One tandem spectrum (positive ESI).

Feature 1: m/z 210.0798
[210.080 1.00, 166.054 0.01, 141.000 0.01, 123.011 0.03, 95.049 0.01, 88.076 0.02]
[M+H]+ of C7H15NO4S: 3[N-Morpholino]propane sulfonic acid, O=S(=O)(O)CCCN1CCOCC1. Elutes at 6.6 min. Collision energy 30.
Possible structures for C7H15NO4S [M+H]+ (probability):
  3[N-Morpholino]propane sulfonic acid, O=S(=O)(O)CCCN1CCOCC1: 0.94
  not listed: 0.06
Peaks:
  m/z 88.076 C4H10NO+ (*N1CCOCC1)
  m/z 95.049 C6H7O+ loss of CH9NO3S
  m/z 123.011 C3H7O3S+ loss of C4H9NO
  m/z 166.054 C5H12NO3S+ loss of C2H4O
  m/z 210.080 precursor

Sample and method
Species: Arabidopsis thaliana
Mass spectrometer: Thermo Q Exactive HF hybrid Orbitrap
Method: HILIC amide, positive mode
Material: plant tissue
Study: Arabidopsis Nit1 knockout metabolomics
